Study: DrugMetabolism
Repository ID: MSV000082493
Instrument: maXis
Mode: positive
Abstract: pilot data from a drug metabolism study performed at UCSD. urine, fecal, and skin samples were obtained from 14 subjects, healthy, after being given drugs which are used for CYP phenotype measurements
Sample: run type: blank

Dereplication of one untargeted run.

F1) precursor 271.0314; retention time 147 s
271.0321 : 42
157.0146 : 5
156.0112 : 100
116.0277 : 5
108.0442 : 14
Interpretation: [M+H]+, C9H10N4O2S2, Cc1nnc(NS(=O)(=O)c2ccc(N)cc2)s1, sulfamethizole [level 2]. (Benzenoids > Benzene and substituted derivatives).
Assigned peaks: 108.0442 C6H6NO+ loss of C3H5N3OS2; 116.0277 C3H6N3S+ loss of C6H5NO2S; 156.0112 C6H6NO2S+ loss of C3H5N3S; 271.0321 C9H11N4O2S2+ (precursor)

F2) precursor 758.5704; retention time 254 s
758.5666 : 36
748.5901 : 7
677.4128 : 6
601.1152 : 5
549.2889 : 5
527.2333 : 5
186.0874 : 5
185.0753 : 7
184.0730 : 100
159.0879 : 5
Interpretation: Lipid: PC 34:2 (C42H80NO8P, [M+H]+).
Assigned peaks: 186.0874 C5H17NO4P+; 758.5666 C42H81NO8P+ (precursor)

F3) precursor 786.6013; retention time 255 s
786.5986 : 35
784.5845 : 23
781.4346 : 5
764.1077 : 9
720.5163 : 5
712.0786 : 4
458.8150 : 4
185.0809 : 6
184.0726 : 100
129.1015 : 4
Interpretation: phosphatidylcholine; PC 36:2; C44H84NO8P; [M+H]+.

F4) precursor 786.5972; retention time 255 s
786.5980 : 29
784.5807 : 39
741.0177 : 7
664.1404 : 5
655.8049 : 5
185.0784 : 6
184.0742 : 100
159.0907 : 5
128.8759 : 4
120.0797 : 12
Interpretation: Level 3: PC 36:2 | C44H84NO8P | [M+H]+.
Assigned peaks: 120.0797 C8H10N+; 786.5980 C44H85NO8P+ (precursor)

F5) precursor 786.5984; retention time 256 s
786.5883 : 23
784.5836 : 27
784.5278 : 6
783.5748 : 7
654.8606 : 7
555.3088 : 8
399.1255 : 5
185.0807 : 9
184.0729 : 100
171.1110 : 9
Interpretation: Level 3: PC 36:2 | C44H84NO8P | [M+H]+.

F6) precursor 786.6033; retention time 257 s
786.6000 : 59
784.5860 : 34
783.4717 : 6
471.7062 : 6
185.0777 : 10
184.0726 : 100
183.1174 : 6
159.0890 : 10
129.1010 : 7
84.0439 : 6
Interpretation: Fragments are those of a phosphatidylcholine. Mass fits PC 36:2, C44H84NO8P, as [M+H]+.
Assigned peaks: 84.0439 C4H6NO+; 183.1174 C14H15+; 786.6000 C44H85NO8P+ (precursor)

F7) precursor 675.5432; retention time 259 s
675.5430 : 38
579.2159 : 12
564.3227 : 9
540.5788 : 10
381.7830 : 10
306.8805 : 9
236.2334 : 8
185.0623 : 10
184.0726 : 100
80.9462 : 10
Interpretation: SM 32:1;O2, C37H75N2O6P, [M+H]+; sphingomyelin by its class-specific fragments.

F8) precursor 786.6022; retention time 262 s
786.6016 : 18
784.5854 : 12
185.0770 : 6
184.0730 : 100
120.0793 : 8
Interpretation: PC 36:2, C44H84NO8P, [M+H]+; phosphatidylcholine by its class-specific fragments. Sum composition; the individual chains are not resolved.
Assigned peaks: 120.0793 C8H10N+; 786.6016 C44H85NO8P+ (precursor)

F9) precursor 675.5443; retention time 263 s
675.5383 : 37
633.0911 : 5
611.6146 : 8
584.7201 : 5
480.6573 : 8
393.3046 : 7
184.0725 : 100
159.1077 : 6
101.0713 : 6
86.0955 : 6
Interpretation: Lipid: SM 32:1;O2 (C37H75N2O6P, [M+H]+). Sum composition; the individual chains are not resolved.
Assigned peaks: 86.0955 C5H12N+; 101.0713 C4H9N2O+; 675.5383 C37H76N2O6P+ (precursor)

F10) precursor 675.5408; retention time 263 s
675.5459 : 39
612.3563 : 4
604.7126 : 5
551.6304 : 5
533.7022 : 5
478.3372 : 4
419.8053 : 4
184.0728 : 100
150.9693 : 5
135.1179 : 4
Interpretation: Fragments are those of a sphingomyelin. Mass fits SM 32:1;O2, C37H75N2O6P, as [M+H]+.
Assigned peaks: 135.1179 C10H15+; 675.5459 C37H76N2O6P+ (precursor)

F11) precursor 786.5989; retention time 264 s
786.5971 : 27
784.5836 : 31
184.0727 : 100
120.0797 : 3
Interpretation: Level 3: PC 36:2 | C44H84NO8P | [M+H]+.

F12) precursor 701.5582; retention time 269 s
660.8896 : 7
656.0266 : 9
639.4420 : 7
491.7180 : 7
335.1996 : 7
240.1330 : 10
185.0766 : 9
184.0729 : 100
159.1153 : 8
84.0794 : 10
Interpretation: sphingomyelin; SM 34:2;O2; C39H77N2O6P; [M+H]+.
Assigned peaks: 84.0794 C5H10N+; 159.1153 C12H15+; 240.1330 C9H23NO4P+

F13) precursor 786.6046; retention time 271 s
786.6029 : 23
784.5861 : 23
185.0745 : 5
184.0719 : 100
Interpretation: phosphatidylcholine; PC 36:2; C44H84NO8P; [M+H]+.

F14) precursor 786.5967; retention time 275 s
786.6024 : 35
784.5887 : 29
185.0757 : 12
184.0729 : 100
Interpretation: [M+H]+ of PC 36:2, C44H84NO8P (rule-based lipid annotation). Only the total of carbons and double bonds is known.

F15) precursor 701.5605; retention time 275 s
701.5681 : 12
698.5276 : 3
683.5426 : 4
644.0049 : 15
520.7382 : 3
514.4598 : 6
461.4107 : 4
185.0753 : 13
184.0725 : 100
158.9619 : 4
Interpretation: Lipid: SM 34:2;O2 (C39H77N2O6P, [M+H]+). Sum composition; the individual chains are not resolved.

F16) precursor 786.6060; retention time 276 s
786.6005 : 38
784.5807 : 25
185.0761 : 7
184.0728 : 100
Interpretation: The ion is C44H85NO8P+. Class: Glycerophospholipids.

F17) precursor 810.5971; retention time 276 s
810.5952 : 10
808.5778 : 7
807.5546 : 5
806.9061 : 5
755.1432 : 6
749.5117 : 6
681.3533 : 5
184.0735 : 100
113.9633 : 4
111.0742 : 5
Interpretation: [M+H]+ of PC 38:4, C46H84NO8P (rule-based lipid annotation). Sum composition; the individual chains are not resolved.

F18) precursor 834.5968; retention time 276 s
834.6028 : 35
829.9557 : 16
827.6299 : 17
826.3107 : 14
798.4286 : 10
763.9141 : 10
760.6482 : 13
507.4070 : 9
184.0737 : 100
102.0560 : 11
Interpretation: PC 40:6, C48H84NO8P, [M+H]+; phosphatidylcholine by its class-specific fragments.
Assigned peaks: 102.0560 C4H8NO2+; 834.6028 C48H85NO8P+ (precursor)

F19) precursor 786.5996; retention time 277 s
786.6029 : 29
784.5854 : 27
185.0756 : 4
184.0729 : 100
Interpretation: phosphatidylcholine; PC 36:2; C44H84NO8P; [M+H]+.

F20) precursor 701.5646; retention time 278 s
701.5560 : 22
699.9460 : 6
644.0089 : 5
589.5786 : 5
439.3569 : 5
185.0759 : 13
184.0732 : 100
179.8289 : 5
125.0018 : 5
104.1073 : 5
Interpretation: Ion C39H78N2O6P+, likely [M+H]+ of C39H77N2O6P; structure open. Class: Sphingolipids.
Assigned peaks: 104.1073 C5H14NO+; 701.5560 C39H78N2O6P+ (precursor)

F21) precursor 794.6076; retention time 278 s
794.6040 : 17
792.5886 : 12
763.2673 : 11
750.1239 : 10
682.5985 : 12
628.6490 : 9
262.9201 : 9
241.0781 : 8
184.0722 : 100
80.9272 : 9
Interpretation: ether phosphatidylcholine; PC O-38:5; C46H84NO7P; [M+H]+.

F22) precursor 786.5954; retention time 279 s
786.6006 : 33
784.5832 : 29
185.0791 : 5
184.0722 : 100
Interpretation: Fragments are those of a phosphatidylcholine. Mass fits PC 36:2, C44H84NO8P, as [M+H]+.

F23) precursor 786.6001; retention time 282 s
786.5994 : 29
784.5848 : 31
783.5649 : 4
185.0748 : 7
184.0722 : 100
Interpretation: [M+H]+ of PC 36:2, C44H84NO8P (rule-based lipid annotation). Sum composition; the individual chains are not resolved.

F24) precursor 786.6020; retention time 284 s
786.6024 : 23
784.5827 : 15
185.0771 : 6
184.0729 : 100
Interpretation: PC 36:2, C44H84NO8P, [M+H]+; phosphatidylcholine by its class-specific fragments.

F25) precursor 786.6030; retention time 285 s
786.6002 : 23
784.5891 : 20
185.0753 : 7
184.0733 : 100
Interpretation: Fragments are those of a phosphatidylcholine. Mass fits PC 36:2, C44H84NO8P, as [M+H]+.

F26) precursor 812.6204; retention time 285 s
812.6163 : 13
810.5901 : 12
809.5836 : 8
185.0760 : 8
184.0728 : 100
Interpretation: phosphatidylcholine; PC 38:3; C46H86NO8P; [M+H]+.

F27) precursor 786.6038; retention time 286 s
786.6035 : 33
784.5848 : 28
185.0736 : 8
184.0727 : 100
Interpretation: Fragments are those of a phosphatidylcholine. Mass fits PC 36:2, C44H84NO8P, as [M+H]+.

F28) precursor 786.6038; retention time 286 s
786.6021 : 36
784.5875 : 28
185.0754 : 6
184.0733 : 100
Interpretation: Level 3: PC 36:2 | C44H84NO8P | [M+H]+. Only the total of carbons and double bonds is known.

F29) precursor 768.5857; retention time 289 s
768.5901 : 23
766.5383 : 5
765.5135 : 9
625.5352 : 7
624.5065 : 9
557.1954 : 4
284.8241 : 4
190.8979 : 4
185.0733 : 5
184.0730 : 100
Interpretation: Level 3: PC O-36:4 | C44H82NO7P | [M+H]+. Sum composition; the individual chains are not resolved.
Assigned peaks: 624.5065 C37H71NO4P+ loss of C7H12O3

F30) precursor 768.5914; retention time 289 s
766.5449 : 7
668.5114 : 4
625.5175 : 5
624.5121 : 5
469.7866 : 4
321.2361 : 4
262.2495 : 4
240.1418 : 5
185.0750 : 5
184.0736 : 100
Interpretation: Lipid: PC O-36:4 (C44H82NO7P, [M+H]+).

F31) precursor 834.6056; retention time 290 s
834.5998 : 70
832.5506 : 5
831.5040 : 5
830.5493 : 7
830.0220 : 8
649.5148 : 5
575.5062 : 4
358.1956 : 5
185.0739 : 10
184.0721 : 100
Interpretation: The ion is C46H86NNaO8P+. Class: Glycerophospholipids. This ion alone may not settle the call.
Assigned peaks: 575.5062 C37H67O4+; 834.5998 C46H86NNaO8P+ (precursor)

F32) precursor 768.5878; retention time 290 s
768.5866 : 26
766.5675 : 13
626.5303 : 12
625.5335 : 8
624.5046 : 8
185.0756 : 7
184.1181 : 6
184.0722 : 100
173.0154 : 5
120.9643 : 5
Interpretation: ether phosphatidylcholine; PC O-36:4; C44H82NO7P; [M+H]+.
Assigned peaks: 624.5046 C37H71NO4P+ loss of C7H12O3; 768.5866 C44H83NO7P+ (precursor)

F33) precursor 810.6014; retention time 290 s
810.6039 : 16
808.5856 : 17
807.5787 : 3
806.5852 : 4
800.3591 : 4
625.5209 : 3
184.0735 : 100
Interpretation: phosphatidylcholine; PC 38:4; C46H84NO8P; [M+H]+.

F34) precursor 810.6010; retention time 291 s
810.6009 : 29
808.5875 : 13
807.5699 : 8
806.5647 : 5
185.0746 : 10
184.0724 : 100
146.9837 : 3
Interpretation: Ion C46H85NO8P+, likely [M+H]+ of C46H84NO8P; structure open. Class: Glycerophospholipids.

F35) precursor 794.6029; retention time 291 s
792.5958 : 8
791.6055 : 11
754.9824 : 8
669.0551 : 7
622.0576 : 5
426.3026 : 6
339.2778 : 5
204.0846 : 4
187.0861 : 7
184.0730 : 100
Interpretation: [M+H]+ of PC O-38:5, C46H84NO7P (rule-based lipid annotation).

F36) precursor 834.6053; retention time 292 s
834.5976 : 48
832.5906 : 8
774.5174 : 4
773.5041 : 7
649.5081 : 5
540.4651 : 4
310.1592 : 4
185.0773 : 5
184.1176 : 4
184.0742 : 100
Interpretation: The ion is C46H86NNaO8P+. Class: Glycerophospholipids. This ion alone may not settle the call.

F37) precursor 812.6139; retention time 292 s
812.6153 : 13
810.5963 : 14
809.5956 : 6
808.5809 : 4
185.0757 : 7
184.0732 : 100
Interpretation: Fragments are those of a phosphatidylcholine. Mass fits PC 38:3, C46H86NO8P, as [M+H]+.

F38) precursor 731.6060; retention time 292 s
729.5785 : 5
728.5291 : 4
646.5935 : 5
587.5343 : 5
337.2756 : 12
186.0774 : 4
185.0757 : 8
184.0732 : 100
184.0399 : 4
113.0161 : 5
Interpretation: sphingomyelin; SM 36:1;O2; C41H83N2O6P; [M+H]+.
